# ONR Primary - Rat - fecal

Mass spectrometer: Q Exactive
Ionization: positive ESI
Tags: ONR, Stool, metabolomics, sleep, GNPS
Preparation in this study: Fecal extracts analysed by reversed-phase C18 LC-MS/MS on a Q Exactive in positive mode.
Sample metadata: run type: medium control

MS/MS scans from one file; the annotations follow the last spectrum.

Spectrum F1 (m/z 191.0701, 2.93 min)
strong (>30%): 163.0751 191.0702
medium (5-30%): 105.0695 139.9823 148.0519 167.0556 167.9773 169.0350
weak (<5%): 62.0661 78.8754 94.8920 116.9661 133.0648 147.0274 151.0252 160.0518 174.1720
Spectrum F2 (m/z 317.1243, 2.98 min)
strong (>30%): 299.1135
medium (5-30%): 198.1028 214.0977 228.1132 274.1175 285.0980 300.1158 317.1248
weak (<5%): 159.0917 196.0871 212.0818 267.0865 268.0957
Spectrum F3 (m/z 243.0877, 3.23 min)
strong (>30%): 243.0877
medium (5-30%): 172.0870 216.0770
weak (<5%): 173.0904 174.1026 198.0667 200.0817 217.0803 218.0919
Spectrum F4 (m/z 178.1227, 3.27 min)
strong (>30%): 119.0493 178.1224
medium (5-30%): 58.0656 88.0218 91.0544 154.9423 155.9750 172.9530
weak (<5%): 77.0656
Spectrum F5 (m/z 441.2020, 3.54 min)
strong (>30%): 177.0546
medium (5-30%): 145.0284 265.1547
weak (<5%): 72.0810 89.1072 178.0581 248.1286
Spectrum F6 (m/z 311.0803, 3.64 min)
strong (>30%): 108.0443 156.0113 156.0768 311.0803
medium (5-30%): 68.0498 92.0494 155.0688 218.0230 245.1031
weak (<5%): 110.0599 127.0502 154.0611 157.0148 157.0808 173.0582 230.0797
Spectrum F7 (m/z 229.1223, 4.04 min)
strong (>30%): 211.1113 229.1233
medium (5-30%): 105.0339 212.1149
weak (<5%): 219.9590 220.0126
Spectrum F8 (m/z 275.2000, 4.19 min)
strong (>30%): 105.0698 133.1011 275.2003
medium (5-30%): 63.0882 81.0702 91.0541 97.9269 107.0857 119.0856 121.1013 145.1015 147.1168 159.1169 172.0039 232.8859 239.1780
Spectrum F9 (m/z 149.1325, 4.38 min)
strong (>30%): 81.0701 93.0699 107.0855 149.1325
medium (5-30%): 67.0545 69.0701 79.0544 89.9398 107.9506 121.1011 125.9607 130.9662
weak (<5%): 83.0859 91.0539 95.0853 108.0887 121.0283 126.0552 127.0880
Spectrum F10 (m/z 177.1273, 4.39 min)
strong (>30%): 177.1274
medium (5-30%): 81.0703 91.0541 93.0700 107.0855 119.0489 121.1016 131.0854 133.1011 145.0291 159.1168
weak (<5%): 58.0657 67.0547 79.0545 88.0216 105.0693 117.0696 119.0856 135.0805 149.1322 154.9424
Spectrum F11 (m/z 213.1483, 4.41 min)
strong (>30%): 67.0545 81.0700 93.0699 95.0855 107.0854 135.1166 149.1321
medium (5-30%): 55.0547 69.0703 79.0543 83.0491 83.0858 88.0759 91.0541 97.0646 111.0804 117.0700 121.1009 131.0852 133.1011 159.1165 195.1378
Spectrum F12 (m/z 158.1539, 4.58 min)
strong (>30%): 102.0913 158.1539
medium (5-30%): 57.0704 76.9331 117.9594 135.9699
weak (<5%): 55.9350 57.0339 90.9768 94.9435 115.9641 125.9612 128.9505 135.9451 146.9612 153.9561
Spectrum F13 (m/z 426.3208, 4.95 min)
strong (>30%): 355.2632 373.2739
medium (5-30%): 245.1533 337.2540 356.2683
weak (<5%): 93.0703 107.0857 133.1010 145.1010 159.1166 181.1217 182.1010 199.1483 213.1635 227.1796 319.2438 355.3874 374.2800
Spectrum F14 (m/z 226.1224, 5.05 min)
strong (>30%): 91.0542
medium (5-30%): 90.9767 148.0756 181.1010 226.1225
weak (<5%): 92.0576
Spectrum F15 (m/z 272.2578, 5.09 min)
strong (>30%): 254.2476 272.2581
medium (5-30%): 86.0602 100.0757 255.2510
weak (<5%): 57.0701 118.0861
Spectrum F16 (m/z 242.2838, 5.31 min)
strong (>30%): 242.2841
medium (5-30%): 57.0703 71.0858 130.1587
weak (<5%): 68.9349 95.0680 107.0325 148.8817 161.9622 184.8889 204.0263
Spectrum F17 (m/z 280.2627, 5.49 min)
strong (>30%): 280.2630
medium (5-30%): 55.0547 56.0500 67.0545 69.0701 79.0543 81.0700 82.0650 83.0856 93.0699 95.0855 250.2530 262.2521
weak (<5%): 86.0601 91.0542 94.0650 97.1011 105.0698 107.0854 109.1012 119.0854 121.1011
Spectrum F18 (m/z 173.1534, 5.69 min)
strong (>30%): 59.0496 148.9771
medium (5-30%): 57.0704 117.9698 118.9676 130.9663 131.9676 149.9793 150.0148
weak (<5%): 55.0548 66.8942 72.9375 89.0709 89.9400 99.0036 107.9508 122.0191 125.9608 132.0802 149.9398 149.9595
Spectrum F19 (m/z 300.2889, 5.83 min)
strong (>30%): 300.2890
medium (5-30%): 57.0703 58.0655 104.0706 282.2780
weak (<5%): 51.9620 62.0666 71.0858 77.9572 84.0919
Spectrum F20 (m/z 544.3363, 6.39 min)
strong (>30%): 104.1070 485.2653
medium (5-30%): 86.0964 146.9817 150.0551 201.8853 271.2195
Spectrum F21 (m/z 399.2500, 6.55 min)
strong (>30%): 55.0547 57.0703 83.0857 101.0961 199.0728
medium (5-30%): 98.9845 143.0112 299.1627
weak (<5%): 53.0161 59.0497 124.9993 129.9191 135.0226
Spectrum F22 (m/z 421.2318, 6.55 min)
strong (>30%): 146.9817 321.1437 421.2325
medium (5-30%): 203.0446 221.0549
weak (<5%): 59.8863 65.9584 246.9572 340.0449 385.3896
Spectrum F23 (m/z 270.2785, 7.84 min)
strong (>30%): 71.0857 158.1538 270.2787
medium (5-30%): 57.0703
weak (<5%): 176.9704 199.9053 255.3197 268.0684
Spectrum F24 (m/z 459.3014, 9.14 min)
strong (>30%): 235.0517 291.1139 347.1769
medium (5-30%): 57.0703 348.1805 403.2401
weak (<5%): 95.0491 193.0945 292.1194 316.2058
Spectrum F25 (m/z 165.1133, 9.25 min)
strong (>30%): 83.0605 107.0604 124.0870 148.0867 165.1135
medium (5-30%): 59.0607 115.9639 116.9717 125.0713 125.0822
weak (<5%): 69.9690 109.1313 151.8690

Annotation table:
F1 (191.0701): The ion is C11H11O3+.
Peak formulas, by exact mass: m/z 191.0702 C11H11O3+ precursor; m/z 163.0751 C10H11O2+ (loss of CO); m/z 148.0519 C9H8O2+•; m/z 133.0648 C9H9O+ (loss of C2H2O2); m/z 105.0695 C8H9+ (loss of C3H2O3)
F2 (317.1243): Likely formula C15H16N4O4 ([M+H]+, ion C15H17N4O4+). Class: Pteridines and derivatives.
Peak formulas, by exact mass: m/z 317.1248 C15H17N4O4+ precursor; m/z 299.1135 C15H15N4O3+ (loss of H2O); m/z 285.0980 C14H13N4O3+ (loss of CH4O); m/z 228.1132 C13H14N3O+ (loss of C2H3NO3); m/z 214.0977 C12H12N3O+; m/z 198.1028 C12H12N3+; m/z 196.0871 C12H10N3+
F3 (243.0877): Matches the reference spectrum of lumichrome. Formula C12H10N4O2, ion [M+H]+, structure Cc1cc2nc3nc(O)nc(O)c3nc2cc1C.
Peak formulas, by exact mass: m/z 243.0877 C12H11N4O2+ precursor; m/z 216.0770 C11H10N3O2+ (loss of HCN); m/z 200.0817 C11H10N3O+ (loss of HNCO); m/z 198.0667 C11H8N3O+ (loss of CH3NO); m/z 172.0870 C10H10N3+ (loss of C2HNO2)
F4 (178.1227): The ion is C11H16NO+.
Chance of each structure for C11H16NO [M]+: trimethyl(phenacyl)azanium, C[N+](C)(C)CC(=O)c1ccccc1 0.23; (3-formylphenyl)methyl-trimethylazanium, C[N+](C)(C)Cc1cccc(C=O)c1 0.18; (2-formylphenyl)methyl-trimethylazanium, C[N+](C)(C)Cc1ccccc1C=O 0.17; (4-formylphenyl)methyl-trimethylazanium, C[N+](C)(C)Cc1ccc(C=O)cc1 0.04; none of these 0.38
Peak formulas, by exact mass: m/z 178.1224 C11H16NO+ precursor; m/z 119.0493 C8H7O+ (loss of C3H9N); m/z 91.0544 C7H7+ (loss of C4H9NO); m/z 58.0656 C3H8N+
F5 (441.2020): C24H28N2O6, [M+H]+: Diferuloyl putrescine or an isomer (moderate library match). COc1cc(C=CC(=O)NCCCCNC(=O)C=Cc2ccc(O)c(OC)c2)ccc1O.
Peak formulas, by exact mass: m/z 265.1547 C14H21N2O3+; m/z 248.1286 C14H18NO3+; m/z 177.0546 C10H9O3+; m/z 145.0284 C9H5O2+
F6 (311.0803): Putatively Sulfadimethoxine (C12H14N4O4S, [M+H]+): COc1cc(NS(=O)(=O)c2ccc(N)cc2)nc(OC)n1 Ambiguous: Sulfadoxine (COc1ncnc(NS(=O)(=O)c2ccc(N)cc2)c1OC) fits too.
Peak formulas, by exact mass: m/z 311.0803 C12H15N4O4S+ precursor; m/z 245.1031 C12H13N4O2+ (loss of H2O2S); m/z 218.0230 C6H8N3O4S+ (loss of C6H7N); m/z 156.0768 C6H10N3O2+; m/z 156.0113 C6H6NO2S+; m/z 154.0611 C6H8N3O2+; m/z 127.0502 C5H7N2O2+; m/z 110.0599 C6H8NO+; m/z 108.0443 C6H6NO+; m/z 92.0494 C6H6N+
F7 (229.1223): The ion is C15H17O2+.
Peak formulas, by exact mass: m/z 229.1233 C15H17O2+ precursor; m/z 211.1113 C15H15O+ (loss of H2O); m/z 105.0339 C7H5O+
F8 (275.2000): The ion is C18H27O2+.
Peak formulas, by exact mass: m/z 275.2003 C18H27O2+ precursor; m/z 159.1169 C12H15+; m/z 147.1168 C11H15+; m/z 145.1015 C11H13+; m/z 133.1011 C10H13+; m/z 121.1013 C9H13+; m/z 119.0856 C9H11+; m/z 107.0857 C8H11+; m/z 105.0698 C8H9+; m/z 91.0541 C7H7+; m/z 81.0702 C6H9+
F9 (149.1325): The ion is C11H17+.
Peak formulas, by exact mass: m/z 149.1325 C11H17+ precursor; m/z 121.1011 C9H13+ (loss of C2H4); m/z 107.0855 C8H11+ (loss of C3H6); m/z 95.0853 C7H11+ (loss of C4H6); m/z 93.0699 C7H9+ (loss of C4H8); m/z 91.0539 C7H7+ (loss of C4H10); m/z 83.0859 C6H11+ (loss of C5H6); m/z 81.0701 C6H9+ (loss of C5H8); m/z 79.0544 C6H7+ (loss of C5H10); m/z 69.0701 C5H9+ (loss of C6H8); m/z 67.0545 C5H7+ (loss of C6H10)
F10 (177.1273): The ion is C12H17O+.
Peak formulas, by exact mass: m/z 177.1274 C12H17O+ precursor; m/z 159.1168 C12H15+ (loss of H2O); m/z 149.1322 C11H17+ (loss of CO); m/z 135.0805 C9H11O+ (loss of C3H6); m/z 133.1011 C10H13+ (loss of C2H4O); m/z 131.0854 C10H11+ (loss of C2H6O); m/z 121.1016 C9H13+ (loss of C3H4O); m/z 119.0856 C9H11+ (loss of C3H6O); m/z 119.0489 C8H7O+ (loss of C4H10); m/z 117.0696 C9H9+ (loss of C3H8O); m/z 107.0855 C8H11+ (loss of C4H6O); m/z 105.0693 C8H9+ (loss of C4H8O); m/z 93.0700 C7H9+ (loss of C5H8O); m/z 91.0541 C7H7+ (loss of C5H10O); m/z 81.0703 C6H9+ (loss of C6H8O); m/z 79.0545 C6H7+ (loss of C6H10O); m/z 67.0547 C5H7+
F11 (213.1483): The ion is C12H21O3+.
Peak formulas, by exact mass: m/z 195.1378 C12H19O2+ (loss of H2O); m/z 159.1165 C12H15+ (loss of 3 H2O); m/z 149.1321 C11H17+ (loss of CH2O2 + H2O); m/z 135.1166 C10H15+ (loss of C2H6O3); m/z 133.1011 C10H13+ (loss of C2H8O3); m/z 131.0852 C10H11+ (loss of C2H10O3); m/z 121.1009 C9H13+ (loss of C3H8O3); m/z 117.0700 C9H9+ (loss of C3H12O3); m/z 111.0804 C7H11O+; m/z 107.0854 C8H11+; m/z 97.0646 C6H9O+; m/z 95.0855 C7H11+; m/z 93.0699 C7H9+; m/z 91.0541 C7H7+; m/z 83.0858 C6H11+; m/z 83.0491 C5H7O+; m/z 81.0700 C6H9+; m/z 79.0543 C6H7+; m/z 69.0703 C5H9+; m/z 67.0545 C5H7+; m/z 55.0547 C4H7+
F12 (158.1539): Likely formula C9H19NO ([M+H]+, ion C9H20NO+).
Peak formulas, by exact mass: m/z 158.1539 C9H20NO+ precursor; m/z 102.0913 C5H12NO+ (loss of C4H8); m/z 57.0704 C4H9+
F13 (426.3208): [M+NH4]+, C24H40O5, CC(CCC(=O)O)C1CCC2C3C(O)CC4CC(O)CCC4(C)C3CC(O)C12C, cholic acid [level 2].
Peak formulas, by exact mass: m/z 373.2739 C24H37O3+ (loss of 2 H2O + NH3); m/z 355.2632 C24H35O2+ (loss of H9NO3); m/z 227.1796 C17H23+; m/z 213.1635 C16H21+; m/z 199.1483 C15H19+; m/z 159.1166 C12H15+; m/z 145.1010 C11H13+; m/z 107.0857 C8H11+; m/z 93.0703 C7H9+
F14 (226.1224): The ion is C15H16NO+.
Peak formulas, by exact mass: m/z 226.1225 C15H16NO+ precursor; m/z 181.1010 C14H13+ (loss of CH3NO); m/z 148.0756 C9H10NO+ (loss of C6H6); m/z 91.0542 C7H7+
F15 (272.2578): Likely formula C16H33NO2 ([M+H]+, ion C16H34NO2+).
Chance of each structure for C16H33NO2 [M+H]+: CCCCCCCCCCCCN1CCOC(O)C1 (in silico) 0.11; none of these 0.89
Peak formulas, by exact mass: m/z 272.2581 C16H34NO2+ precursor; m/z 254.2476 C16H32NO+ (loss of H2O); m/z 100.0757 C5H10NO+; m/z 86.0602 C4H8NO+
F16 (242.2838): The ion is C16H36N+. Class: Organonitrogen compounds.
Peak formulas, by exact mass: m/z 242.2841 C16H36N+ precursor; m/z 130.1587 C8H20N+; m/z 71.0858 C5H11+; m/z 57.0703 C4H9+
F17 (280.2627): The ion is C18H34NO+.
Peak formulas, by exact mass: m/z 280.2630 C18H34NO+ precursor; m/z 262.2521 C18H32N+ (loss of H2O); m/z 250.2530 C17H32N+ (loss of CH2O); m/z 121.1011 C9H13+; m/z 119.0854 C9H11+; m/z 109.1012 C8H13+; m/z 107.0854 C8H11+; m/z 105.0698 C8H9+; m/z 97.1011 C7H13+; m/z 95.0855 C7H11+; m/z 94.0650 C6H8N+; m/z 93.0699 C7H9+; m/z 91.0542 C7H7+; m/z 86.0601 C4H8NO+; m/z 83.0856 C6H11+; m/z 82.0650 C5H8N+; m/z 81.0700 C6H9+; m/z 79.0543 C6H7+; m/z 69.0701 C5H9+; m/z 67.0545 C5H7+; m/z 56.0500 C3H6N+; m/z 55.0547 C4H7+
F18 (173.1534): Likely formula C10H20O2 ([M+H]+, ion C10H21O2+). Class: Dioxolanes.
Chance of each structure for C10H20O2 [M+H]+: Heptanal propyleneglycol acetal, CCCCCCC1OCC(C)O1 0.59; 2,4-dimethyl-2-pentyl-1,3-dioxolane, CCCCCC1(C)OCC(C)O1 0.04; none of these 0.37
Peak formulas, by exact mass: m/z 59.0496 C3H7O+; m/z 57.0704 C4H9+
F19 (300.2889): The ion is C18H38NO2+.
Chance of each structure: laurcetium, CCCCCCCCCCCC[N+](C)(C)CC(=O)OCC as [M]+ 0.06; carboxymethyl-dimethyl-tetradecylazanium, CCCCCCCCCCCCCC[N+](C)(C)CC(=O)O as [M+H]+ 0.04; none of these 0.90
Peak formulas, by exact mass: m/z 300.2890 C18H38NO2+ precursor; m/z 104.0706 C4H10NO2+; m/z 71.0858 C5H11+; m/z 58.0655 C3H8N+; m/z 57.0703 C4H9+
F20 (544.3363): Likely formula C26H52NO7P ([M+Na]+, ion C26H52NNaO7P+). Class: Glycerophospholipids.
Peak formulas, by exact mass: m/z 485.2653 C23H43NaO7P+ (loss of C3H9N); m/z 150.0551 C8H8NO2+; m/z 146.9817 C2H5NaO4P+; m/z 104.1070 C5H14NO+; m/z 86.0964 C5H12N+
F21 (399.2500): C18H39O7P, seen as [M+H]+; assigned to Tri(butoxyethyl)phosphate, CCCCOCCOP(=O)(OCCOCCCC)OCCOCCCC.
Chance of each structure for C18H39O7P [M+H]+: Tri(butoxyethyl)phosphate, CCCCOCCOP(=O)(OCCOCCCC)OCCOCCCC 0.97; none of these 0.03
Peak formulas, by exact mass: m/z 299.1627 C12H28O6P+ from *OP(=O)(OCCOCCCC)OCCOCCCC; m/z 199.0728 C6H16O5P+; m/z 143.0112 C2H8O5P+; m/z 101.0961 C6H13O+ from *CCOCCCC; m/z 98.9845 H4O4P+; m/z 83.0857 C6H11+; m/z 59.0497 C3H7O+; m/z 57.0703 C4H9+ from *CCCC; m/z 55.0547 C4H7+
F22 (421.2318): Likely formula C18H39O7P ([M+Na]+, ion C18H39NaO7P+). Class: Organic phosphoric acids and derivatives.
Chance of each structure for C18H39O7P [M+Na]+: Tri(butoxyethyl)phosphate, CCCCOCCOP(=O)(OCCOCCCC)OCCOCCCC 0.17; none of these 0.83
Peak formulas, by exact mass: m/z 421.2325 C18H39NaO7P+ precursor; m/z 321.1437 C12H27NaO6P+; m/z 221.0549 C6H15NaO5P+; m/z 203.0446 C6H13NaO4P+; m/z 146.9817 C2H5NaO4P+
F23 (270.2785): Likely formula C17H35NO ([M+H]+, ion C17H36NO+).
Chance of each structure for C17H35NO [M+H]+: N,N-bis(2-ethylhexyl)formamide, CCCCC(CC)CN(C=O)CC(CC)CCCC 0.28; N,N-dioctylformamide, CCCCCCCCN(C=O)CCCCCCCC 0.06; N-octylnonanamide, CCCCCCCCNC(=O)CCCCCCCC 0.04; none of these 0.62
Peak formulas, by exact mass: m/z 270.2787 C17H36NO+ precursor; m/z 158.1538 C9H20NO+; m/z 71.0857 C5H11+; m/z 57.0703 C4H9+
F24 (459.3014): Likely formula C28H43O3P ([M+H]+, ion C28H44O3P+).
Chance of each structure for C28H43O3P [M+H]+: bis(2,4-ditert-butylphenyl) hydrogen phosphite, CC(C)(C)c1ccc(OP(O)Oc2ccc(C(C)(C)C)cc2C(C)(C)C)c(C(C)(C)C)c1 0.49; bis(3,5-ditert-butylphenyl) hydrogen phosphite, CC(C)(C)c1cc(OP(O)Oc2cc(C(C)(C)C)cc(C(C)(C)C)c2)cc(C(C)(C)C)c1 0.03; bis(3,4-ditert-butylphenyl) hydrogen phosphite, CC(C)(C)c1ccc(OP(O)Oc2ccc(C(C)(C)C)c(C(C)(C)C)c2)cc1C(C)(C)C 0.03; none of these 0.45
Peak formulas, by exact mass: m/z 403.2401 C24H36O3P+ (loss of C4H8); m/z 347.1769 C20H28O3P+; m/z 291.1139 C16H20O3P+; m/z 235.0517 C12H12O3P+; m/z 57.0703 C4H9+
F25 (165.1133): The ion is C8H13N4+.
Peak formulas, by exact mass: m/z 165.1135 C8H13N4+ precursor; m/z 148.0867 C8H10N3+ (loss of NH3); m/z 125.0822 C5H9N4+ (loss of C3H4); m/z 124.0870 C6H10N3+ (loss of C2H3N); m/z 107.0604 C6H7N2+ (loss of C2H6N2); m/z 83.0605 C4H7N2+ (loss of C4H6N2); m/z 59.0607 C2H7N2+
